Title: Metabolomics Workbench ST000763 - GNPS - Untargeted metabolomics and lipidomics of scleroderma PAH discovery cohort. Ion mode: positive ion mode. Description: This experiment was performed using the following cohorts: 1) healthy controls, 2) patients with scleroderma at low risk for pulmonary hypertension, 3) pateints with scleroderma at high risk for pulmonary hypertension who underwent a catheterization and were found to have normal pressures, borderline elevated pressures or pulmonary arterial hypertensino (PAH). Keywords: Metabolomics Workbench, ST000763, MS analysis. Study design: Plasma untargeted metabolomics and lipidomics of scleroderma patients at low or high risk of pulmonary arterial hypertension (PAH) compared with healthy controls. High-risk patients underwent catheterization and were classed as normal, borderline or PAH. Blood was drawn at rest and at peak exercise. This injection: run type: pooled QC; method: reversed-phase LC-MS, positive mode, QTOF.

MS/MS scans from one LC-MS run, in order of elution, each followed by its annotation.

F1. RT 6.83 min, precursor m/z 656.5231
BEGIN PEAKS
(129.0782,4)
(131.0880,2)
(171.1181,10) (C13H15+)
(175.1541,6)
(185.1371,4)
(211.1516,3)
(243.2162,2)
(267.2183,12)
(269.2176,2)
(285.2051,2)
(285.2257,14)
(309.0489,3)
(335.2614,24) (C24H33N+•)
(337.2771,46) (C24H35N+•)
(359.2573,4)
(529.3855,4)
(591.3853,16)
(621.4902,100) (C41H65O4+)
(639.4810,6)
(639.5090,43)
(656.5317,72) (C41H70NO5+ precursor)
END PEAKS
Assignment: Formula only (level 4): ion C41H70NO5+; adduct uncertain.

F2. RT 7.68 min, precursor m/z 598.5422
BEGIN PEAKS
(299.2594,7) (C18H35O3+)
(311.2604,3)
(313.2711,12)
(325.2670,8)
(339.2871,8)
(563.5037,100) (C36H67O4+)
(581.5201,4)
(598.5443,18) (C36H72NO5+ precursor)
END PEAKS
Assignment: C36H72NO5+; most likely C36H68O5 as [M+NH4]+. No structure assigned. Likely class: Glycerolipids. Estimated probability 0.98.

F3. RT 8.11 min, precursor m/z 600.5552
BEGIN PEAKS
(313.2760,15) (C19H37O3+)
(327.2867,11)
(341.3060,4)
(369.3546,2)
(415.2564,5)
(565.5184,100) (C36H69O4+)
(600.5611,16) (C36H74NO5+ precursor)
END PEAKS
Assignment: Best ion formula, uncertain: C36H74NO5+.

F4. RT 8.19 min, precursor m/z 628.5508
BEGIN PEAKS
(127.1127,2)
(155.1501,2)
(183.1735,2)
(262.2528,2)
(313.2713,3)
(327.2853,2)
(328.2934,1)
(341.2986,2)
(355.2856,12) (C21H39O4+)
(355.3275,2)
(383.3171,39) (C23H43O4+)
(411.3472,67) (C25H47O4+)
(439.3806,30) (C27H51O4+)
(467.4124,39) (C29H55O4+)
(495.4382,4)
(593.5427,28)
(611.5456,2)
(628.5500,100) (C37H74NO6+ precursor)
END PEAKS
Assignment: The ion is C37H74NO6+. Estimated probability 1.00.

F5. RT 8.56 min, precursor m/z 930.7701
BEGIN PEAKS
(184.0722,3)
(277.2142,1)
(489.3503,1) (C37H45+)
(491.3705,1) (C37H47+)
(493.3955,2)
(531.4067,2) (C33H55O5+)
(575.5059,2) (C37H67O4+)
(577.5331,1) (C41H69O+)
(597.4887,1) (C39H65O4+)
(601.5119,6) (C38H67NO4+•)
(601.5352,3)
(603.5380,1) (C39H71O4+)
(613.4859,11) (C39H65O5+)
(614.4938,1)
(615.5026,6) (C39H67O5+)
(631.4771,1)
(699.5920,1) (C45H79O5+)
(771.6212,8)
(773.6304,1) (C48H85O7+)
(795.6633,2) (C47H89NO8+•)
(813.6802,2) (C55H89O4+)
(833.5602,1)
(871.6089,1)
(872.7219,1)
(877.7229,7)
(895.7379,17) (C57H99O7+)
(912.7855,1)
(930.7733,100) (C57H104NO8+ precursor)
END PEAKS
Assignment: The ion is C57H104NO8+. Likely class: Glycerolipids. Estimated probability 0.94.

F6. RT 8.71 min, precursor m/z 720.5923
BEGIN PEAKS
(59.0649,2)
(125.1316,1)
(147.1156,1)
(149.0237,1)
(149.1350,2)
(151.1495,2)
(161.1329,2)
(184.0727,2)
(205.1930,2)
(219.2056,1)
(313.1435,1)
(317.2098,4)
(335.2265,4)
(347.2986,2)
(369.3512,56) (C27H45+)
(421.3196,4)
(423.3476,3) (C26H47O4+)
(425.3655,4) (C26H49O4+)
(435.3521,2)
(437.3496,3)
(579.5233,10)
(579.5413,25) (C40H69NO+•)
(587.5018,2)
(621.6480,4)
(644.6523,3)
(703.5631,6)
(703.5895,3)
(720.5895,100) (C47H78NO4+ precursor)
END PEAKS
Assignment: The ion is C47H78NO4+. Likely class: Steroids and steroid derivatives. Estimated probability 0.99.

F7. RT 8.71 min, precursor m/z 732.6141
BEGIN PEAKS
(184.0720,7)
(241.1954,1) (C18H25+)
(337.2732,2) (C21H37O3+)
(361.3083,2)
(369.3574,1)
(387.3578,1)
(411.3505,13)
(433.3330,5) (C27H45O4+)
(435.3446,3)
(437.3669,4)
(439.3749,2)
(459.3504,4) (C29H47O4+)
(461.3585,5)
(487.3662,3) (C30H49NO4+•)
(491.4096,2) (C31H55O4+)
(515.4163,3)
(521.4506,4)
(545.4483,2) (C34H59NO4+•)
(547.3344,2)
(547.4765,2) (C35H63O4+)
(571.4782,3)
(573.4914,10) (C37H65O4+)
(599.5062,3) (C39H67O4+)
(697.5657,3)
(697.5829,1) (C45H77O5+)
(715.5640,1)
(715.6029,6)
(732.6097,100) (C45H82NO6+ precursor)
END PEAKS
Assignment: Precursor ion composition C45H82NO6+; no structure assigned.

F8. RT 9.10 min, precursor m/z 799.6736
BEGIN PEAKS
(88.1109,1)
(111.0909,1)
(149.0210,2)
(167.0324,1)
(184.0728,16) (C5H15NO4P+)
(262.2470,4)
(279.1611,2)
(317.1884,1)
(339.2773,1) (C16H40N2O3P+)
(391.2681,1)
(391.2895,6)
(392.2845,7)
(392.3015,1)
(408.3159,1)
(478.4082,1)
(479.4105,1)
(480.4107,1)
(500.4745,2)
(501.4829,1)
(502.4142,3)
(519.4902,1)
(714.5815,3) (C41H81NO6P+)
(717.6144,1)
(763.5488,2)
(764.6490,2)
(781.6617,2) (C46H90N2O5P+)
(781.7247,21)
(799.6700,100) (C46H92N2O6P+ precursor)
END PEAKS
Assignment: Fragments are those of a sphingomyelin. Mass fits SM 41:2;O2, C46H91N2O6P, as [M+H]+.

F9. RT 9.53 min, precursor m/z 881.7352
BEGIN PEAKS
(59.0625,4)
(184.0719,2)
(491.4059,1)
(564.5082,1)
(575.4926,1)
(577.5067,1)
(577.5354,1)
(579.5288,1) (C39H67N2O+)
(599.5081,1)
(625.4870,1) (C40H65O5+)
(625.5134,1) (C36H69N2O6+)
(795.6465,1)
(796.6489,17) (C50H86NO6+)
(821.5695,1)
(821.6409,1)
(822.6261,1)
(822.6547,1)
(863.5665,1)
(878.9293,1)
(881.7315,100) (C55H97N2O6+ precursor)
END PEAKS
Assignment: The ion is C55H97N2O6+. Another ion of the same compound would help confirm this. Estimated probability 0.91.
